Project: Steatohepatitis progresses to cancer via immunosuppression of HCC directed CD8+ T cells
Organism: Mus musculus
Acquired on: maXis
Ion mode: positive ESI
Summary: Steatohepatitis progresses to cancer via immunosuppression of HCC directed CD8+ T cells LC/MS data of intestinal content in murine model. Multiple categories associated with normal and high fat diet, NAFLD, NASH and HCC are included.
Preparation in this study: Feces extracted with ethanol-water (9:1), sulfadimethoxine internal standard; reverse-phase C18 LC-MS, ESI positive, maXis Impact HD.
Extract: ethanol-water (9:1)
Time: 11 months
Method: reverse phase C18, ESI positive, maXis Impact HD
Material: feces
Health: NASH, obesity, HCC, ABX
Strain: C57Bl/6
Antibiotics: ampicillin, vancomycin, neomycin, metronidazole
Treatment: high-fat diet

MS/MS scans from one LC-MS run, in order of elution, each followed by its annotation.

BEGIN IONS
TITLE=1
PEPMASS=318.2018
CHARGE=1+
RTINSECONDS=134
173.1287 100 C8H17N2O2+
86.0963 85 C5H12N+
201.1231 84 C9H17N2O3+
148.0602 52 C5H10NO4+
159.1137 34 C7H15N2O2+
199.1791 28 C11H23N2O+
102.0549 27 C4H8NO2+
316.1923 24
187.1068 21 C8H15N2O3+
227.1774 18 C12H23N2O2+ (loss of C2H5NO3)
316.2164 18
116.0708 15 C5H10NO2+
130.0485 15 C5H8NO3+
147.1112 15
END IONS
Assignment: C14H28N3O5+; most likely C14H27N3O5 as [M+H]+. No structure assigned. Estimated probability 0.96.

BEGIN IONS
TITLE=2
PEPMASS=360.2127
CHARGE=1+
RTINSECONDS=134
86.0961 100 C5H12N+
215.1387 81 C10H19N2O3+
242.1500 71 C11H20N3O3+
118.0856 68 C5H12NO2+
197.1302 51 C10H17N2O2+
243.1358 47 C11H19N2O4+
360.2095 41 C16H30N3O6+ precursor
228.1342 40 C10H18N3O3+
342.2027 38 C16H28N3O5+ (loss of H2O)
116.0697 32 C5H10NO2+
84.0439 31 C4H6NO+
358.1973 27
229.1189 26 C10H17N2O4+
102.0547 25 C4H8NO2+
END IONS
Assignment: C16H30N3O6+; most likely C16H29N3O6 as [M+H]+. No structure assigned. Estimated probability 0.95.
Ranked candidates for C16H29N3O6 [M+H]+: Glu-Leu-Val, CC(C)CC(NC(=O)C(N)CCC(=O)O)C(=O)NC(C(=O)O)C(C)C, p=0.07; Glu-Ile-Val, CCC(C)C(NC(=O)C(N)CCC(=O)O)C(=O)NC(C(=O)O)C(C)C, p=0.06; something else, p=0.87

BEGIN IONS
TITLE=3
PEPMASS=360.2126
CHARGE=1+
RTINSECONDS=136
86.0960 100 C5H12N+
242.1514 77 C11H20N3O3+
243.1365 55 C11H19N2O4+
118.0865 54 C5H12NO2+
215.1376 53 C10H19N2O3+
360.2084 47
197.1292 34 C10H17N2O2+
116.0704 30 C5H10NO2+
229.1181 25 C10H17N2O4+
342.1997 24 C16H28N3O5+ (loss of H2O)
276.1682 23
225.1216 22
358.1960 22
228.1336 22 C10H18N3O3+
END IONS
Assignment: C16H30N3O6+; most likely C16H29N3O6 as [M+H]+. No structure assigned. Estimated probability 0.93.

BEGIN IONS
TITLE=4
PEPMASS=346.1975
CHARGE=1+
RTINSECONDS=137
229.1183 100 C10H17N2O4+
201.1236 94 C9H17N2O3+
86.0963 76 C5H12N+
346.1965 57 C15H28N3O6+ precursor
187.1082 34 C8H15N2O3+
233.1126 33 C9H17N2O5+
215.1025 33 C9H15N2O4+
227.1782 23 C12H23N2O2+
116.0704 22 C5H10NO2+
228.1353 21 C10H18N3O3+
247.1273 19 C10H19N2O5+ (loss of C5H9NO)
230.1214 18
132.1020 18 C6H14NO2+
200.1387 17 C9H18N3O2+
END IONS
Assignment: C15H28N3O6+; most likely C15H27N3O6 as [M+H]+. No structure assigned. Estimated probability 0.96.

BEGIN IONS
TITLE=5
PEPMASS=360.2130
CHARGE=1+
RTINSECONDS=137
86.0961 100 C5H12N+
242.1502 65 C11H20N3O3+
243.1362 62 C11H19N2O4+
215.1383 41 C10H19N2O3+
197.1277 34 C10H17N2O2+
360.2128 34 C16H30N3O6+ precursor
118.0873 29 C5H12NO2+
116.0698 29 C5H10NO2+
183.1124 25 C9H15N2O2+
228.1351 22 C10H18N3O3+
358.1923 21
341.2153 19
276.1686 18
229.1155 18
END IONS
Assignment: C16H30N3O6+; most likely C16H29N3O6 as [M+H]+. No structure assigned. Estimated probability 0.94.

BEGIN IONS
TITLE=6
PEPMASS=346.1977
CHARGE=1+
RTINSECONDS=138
201.1233 100 C9H17N2O3+
229.1173 82 C10H17N2O4+
86.0964 45 C5H12N+
346.1965 38 C15H28N3O6+ precursor
116.0704 23 C5H10NO2+
215.1049 22
200.1412 17
228.1347 17 C10H18N3O3+
230.1226 15
132.1015 15 C6H14NO2+
187.1088 15 C8H15N2O3+
233.1136 13 C9H17N2O5+
118.0861 12 C5H12NO2+
344.2177 12
END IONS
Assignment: C15H28N3O6+; most likely C15H27N3O6 as [M+H]+. No structure assigned. Estimated probability 0.96.

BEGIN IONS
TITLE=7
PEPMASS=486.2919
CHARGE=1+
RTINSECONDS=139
215.1390 100 C10H19N2O3+
486.2914 76 C22H40N5O7+ precursor
302.1714 31 C13H24N3O5+
185.1292 12 C9H17N2O2+
185.0926 10 C8H13N2O3+
157.0977 9 C7H13N2O2+
216.1423 9
468.2803 9 C22H38N5O6+ (loss of H2O)
284.1608 8 C13H22N3O4+
86.0956 6 C5H12N+
157.1351 6 C8H17N2O+
120.0796 4 C8H10N+
303.1730 4
272.1597 4
END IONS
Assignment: C22H40N5O7+; most likely C22H39N5O7 as [M+H]+. No structure assigned. Class: Polypeptides. Estimated probability 0.97.
Ranked candidates for C22H39N5O7 [M+H]+: CC(C)CC(N)C(=O)NC(C)C(=O)NC(CO)C(=O)N1CCCC1C(=O)NC(C(=O)O)C(C)C (in silico), p=0.09; CC(C)CC(NC(=O)C(C)N)C(=O)NC(CO)C(=O)N1CCCC1C(=O)NC(C(=O)O)C(C)C (in silico), p=0.03; something else, p=0.88

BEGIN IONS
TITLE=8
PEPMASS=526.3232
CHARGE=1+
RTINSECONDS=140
526.3218 100 C25H44N5O7+ precursor
314.1723 82 C14H24N3O5+
217.1180 38 C9H17N2O4+
213.1229 12 C10H17N2O3+
315.1720 10
195.1485 8 C11H19N2O+
203.1013 7
524.2329 6
86.0959 6 C5H12N+
120.0816 6 C8H10N+
393.1530 6
245.1145 5 C10H17N2O5+
523.2463 4
167.1543 4 C10H19N2+
END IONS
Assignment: C25H44N5O7+; most likely C25H43N5O7 as [M+H]+. No structure assigned. Class: Polypeptides. Estimated probability 0.94.
Ranked candidates for C25H43N5O7 [M+H]+: CCC(C)C(NC(=O)C(N)C(C)C)C(=O)N1CCCC1C(=O)N1CCCC1C(=O)NC(C(=O)O)C(C)O (in silico), p=0.10; CC(C)CC(NC(=O)C(N)C(C)C)C(=O)N1CCCC1C(=O)N1CCCC1C(=O)NC(C(=O)O)C(C)O (in silico), p=0.07; something else, p=0.83

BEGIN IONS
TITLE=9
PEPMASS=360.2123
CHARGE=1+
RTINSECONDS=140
243.1342 100 C11H19N2O4+
116.0703 89 C5H10NO2+
86.0959 76 C5H12N+
215.1385 64 C10H19N2O3+
229.1187 59 C10H17N2O4+
360.2135 52 C16H30N3O6+ precursor
167.0832 35 C8H11N2O2+
358.1974 19
201.1228 16 C9H17N2O3+
183.1119 15 C9H15N2O2+
132.1029 14 C6H14NO2+
197.1282 14 C10H17N2O2+
230.1221 13
244.1382 13
END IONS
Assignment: C16H30N3O6+; most likely C16H29N3O6 as [M+H]+. No structure assigned. Estimated probability 0.96.

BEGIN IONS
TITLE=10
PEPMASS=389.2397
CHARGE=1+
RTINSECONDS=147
86.0959 100 C5H12N+
219.1346 69 C9H19N2O4+
143.1186 55 C7H15N2O+
284.1986 44 C14H26N3O3+
389.2364 30 C17H33N4O6+ precursor
171.1117 26 C8H15N2O2+
116.0705 15 C5H10NO2+
120.0821 15 C8H10N+
260.1110 14 C11H18NO6+
371.2335 14 C17H31N4O5+ (loss of H2O)
201.1239 11 C9H17N2O3+
104.0513 10 C7H6N+
144.1224 10
220.1408 9
END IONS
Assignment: C17H33N4O6+; most likely C17H32N4O6 as [M+H]+. No structure assigned. Class: Polypeptides. Estimated probability 0.92.

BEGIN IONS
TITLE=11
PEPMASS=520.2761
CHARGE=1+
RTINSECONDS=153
203.1028 100 C8H15N2O4+
520.2753 52 C25H38N5O7+ precursor
120.0809 38 C8H10N+
350.1717 26
171.1133 14 C8H15N2O2+
143.1185 14 C7H15N2O+
204.1054 11
318.1809 10
217.1318 4
245.1274 4
351.1716 4
518.2717 4
86.0948 3
116.0691 3
END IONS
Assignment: C25H38N5O7+; most likely C25H37N5O7 as [M+H]+. No structure assigned. Class: Polypeptides. Estimated probability 0.99.

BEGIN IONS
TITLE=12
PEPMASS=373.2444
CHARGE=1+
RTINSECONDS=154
86.0961 100 C5H12N+
373.2438 76 C17H33N4O5+ precursor
197.1287 53 C10H17N2O2+
132.1027 46 C6H14NO2+
116.0714 40 C5H10NO2+
242.1517 37 C11H20N3O3+
355.2354 37 C17H31N4O4+ (loss of H2O)
243.1356 28 C11H19N2O4+
214.1539 25 C10H20N3O2+
215.1403 20 C10H19N2O3+
371.2306 19
356.2183 19 C17H30N3O5+ (loss of NH3)
187.1064 17 C8H15N2O3+
137.0590 17 C8H9O2+
END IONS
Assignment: C17H33N4O5+; most likely C17H32N4O5 as [M+H]+. No structure assigned. Estimated probability 0.97.
Ranked candidates for C17H32N4O5 [M+H]+: Gln-Leu-Ile, CCC(C)C(NC(=O)C(CC(C)C)NC(=O)C(N)CCC(N)=O)C(=O)O, p=0.06; Gln-Leu-Leu, CC(C)CC(NC(=O)C(CC(C)C)NC(=O)C(N)CCC(N)=O)C(=O)O, p=0.05; Gln-Ile-Leu, CCC(C)C(NC(=O)C(N)CCC(N)=O)C(=O)NC(CC(C)C)C(=O)O, p=0.04; Gln-Ile-Ile, CCC(C)C(NC(=O)C(NC(=O)C(N)CCC(N)=O)C(C)CC)C(=O)O, p=0.03; something else, p=0.82

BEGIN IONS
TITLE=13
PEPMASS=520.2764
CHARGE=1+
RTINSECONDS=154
203.1029 100 C8H15N2O4+
520.2745 46 C25H38N5O7+ precursor
350.1717 31
120.0809 27 C8H10N+
171.1137 11 C8H15N2O2+
143.1179 11 C7H15N2O+
318.1815 9 C17H24N3O3+
204.1059 8
351.1755 5
415.2323 5
518.2760 5
86.0966 4
517.3041 4
121.0851 3
END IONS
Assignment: C25H38N5O7+; most likely C25H37N5O7 as [M+H]+. No structure assigned. Class: Polypeptides. Estimated probability 0.96.

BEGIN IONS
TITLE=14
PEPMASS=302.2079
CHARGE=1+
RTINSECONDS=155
143.1185 100 C7H15N2O+
86.0964 80 C5H12N+
171.1135 48 C8H15N2O2+
132.1035 34 C6H14NO2+
302.2060 30 C14H28N3O4+ precursor
189.1233 14 C8H17N2O3+
160.0439 10
157.1349 9 C8H17N2O+
116.0698 9 C5H10NO2+
129.1001 7
84.0815 7 C5H10N+
300.1967 6
136.0763 6 C8H10NO+
185.1293 6 C9H17N2O2+
END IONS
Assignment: C14H28N3O4+; most likely C14H27N3O4 as [M+H]+. No structure assigned. Estimated probability 0.94.
Ranked candidates for C14H27N3O4 [M+H]+: Gly-Ile-Ile, CCC(C)C(NC(=O)C(NC(=O)CN)C(C)CC)C(=O)O, p=0.17; Gly-Leu-Ile, CCC(C)C(NC(=O)C(CC(C)C)NC(=O)CN)C(=O)O, p=0.05; Gly-Ile-Leu, CCC(C)C(NC(=O)CN)C(=O)NC(CC(C)C)C(=O)O, p=0.04; something else, p=0.74

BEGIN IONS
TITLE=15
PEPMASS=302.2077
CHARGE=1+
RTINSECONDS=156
171.1133 100 C8H15N2O2+
143.1177 92 C7H15N2O+
86.0966 66 C5H12N+
132.1025 31 C6H14NO2+
302.2093 30 C14H28N3O4+ precursor
116.0710 11 C5H10NO2+
189.1240 10 C8H17N2O3+
144.1226 10
120.0821 10 C8H10N+
172.1171 10
157.1344 9 C8H17N2O+
185.1277 9 C9H17N2O2+
129.1018 8 C6H13N2O+
187.1066 7 C8H15N2O3+
END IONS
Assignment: C14H28N3O4+; most likely C14H27N3O4 as [M+H]+. No structure assigned. Estimated probability 0.94.
Ranked candidates for C14H27N3O4 [M+H]+: Gly-Ile-Ile, CCC(C)C(NC(=O)C(NC(=O)CN)C(C)CC)C(=O)O, p=0.17; Gly-Leu-Ile, CCC(C)C(NC(=O)C(CC(C)C)NC(=O)CN)C(=O)O, p=0.05; Gly-Ile-Leu, CCC(C)C(NC(=O)CN)C(=O)NC(CC(C)C)C(=O)O, p=0.04; something else, p=0.74

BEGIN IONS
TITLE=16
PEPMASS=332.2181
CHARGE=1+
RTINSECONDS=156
201.1242 100 C9H17N2O3+
173.1302 93 C8H17N2O2+
86.0969 79 C5H12N+
332.2160 50 C15H30N3O5+ precursor
185.1642 22 C10H21N2O+
187.1441 22 C9H19N2O2+
213.1588 20 C11H21N2O2+
116.0693 14 C5H10NO2+
136.0778 14
231.1695 13 C11H23N2O3+
330.2054 13
202.1257 13
174.1322 12
215.1391 12 C10H19N2O3+
END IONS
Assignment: C15H30N3O5+; most likely C15H29N3O5 as [M+H]+. No structure assigned. Estimated probability 0.91.

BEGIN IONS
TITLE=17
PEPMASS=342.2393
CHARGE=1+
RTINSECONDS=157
229.1555 100 C11H21N2O3+
342.2377 76 C17H32N3O4+ precursor
86.0954 60 C5H12N+
116.0700 43 C5H10NO2+
227.1762 27 C12H23N2O2+
110.0714 19 C5H8N3+
199.1800 16 C11H23N2O+
211.1433 15 C11H19N2O2+
197.1283 14 C10H17N2O2+
239.1178 13
120.0802 13 C8H10N+
340.1916 13
136.0776 12 C8H10NO+
183.1547 11
END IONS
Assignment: C17H32N3O4+; most likely C17H31N3O4 as [M+H]+. No structure assigned. Estimated probability 0.96.

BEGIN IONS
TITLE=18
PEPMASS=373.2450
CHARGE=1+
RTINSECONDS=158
86.0966 100 C5H12N+
242.1492 87 C11H20N3O3+
373.2440 68 C17H33N4O5+ precursor
243.1358 66 C11H19N2O4+
215.1392 45 C10H19N2O3+
132.1015 43 C6H14NO2+
197.1292 36 C10H17N2O2+
355.2347 36 C17H31N4O4+ (loss of H2O)
116.0714 28 C5H10NO2+
196.1449 26 C10H18N3O+
356.2204 21 C17H30N3O5+ (loss of NH3)
131.1174 21 C6H15N2O+
120.0815 18 C8H10N+
214.1530 16
END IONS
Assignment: C17H33N4O5+; most likely C17H32N4O5 as [M+H]+. No structure assigned. Estimated probability 0.98.

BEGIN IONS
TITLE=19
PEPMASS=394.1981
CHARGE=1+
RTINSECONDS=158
120.0799 100 C8H10N+
136.0755 65 C8H10NO+
394.1983 50 C19H28N3O6+ precursor
277.1180 42 C14H17N2O4+
392.2152 34
277.1544 31 C15H21N2O3+
350.1512 31
229.1540 28 C11H21N2O3+
86.0968 27 C5H12N+
249.1230 27 C13H17N2O3+
249.1626 19 C14H21N2O2+
116.0700 19 C5H10NO2+
129.1015 17 C6H13N2O+
183.1112 17 C9H15N2O2+
END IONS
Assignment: C19H28N3O6+; most likely C19H27N3O6 as [M+H]+. No structure assigned. Estimated probability 0.93.

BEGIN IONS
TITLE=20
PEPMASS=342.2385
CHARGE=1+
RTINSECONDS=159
229.1556 100 C11H21N2O3+
342.2375 59 C17H32N3O4+ precursor
116.0708 56 C5H10NO2+
86.0960 50 C5H12N+
110.0711 22 C5H8N3+
211.1458 22 C11H19N2O2+
340.6871 16
230.1545 16 C15H20NO+
129.1020 15 C6H13N2O+
120.0822 14 C8H10N+
147.1141 13 C6H15N2O2+
227.1751 13 C12H23N2O2+
239.1131 12
136.0773 12 C8H10NO+
END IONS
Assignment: C17H32N3O4+; most likely C17H31N3O4 as [M+H]+. No structure assigned. Estimated probability 0.96.
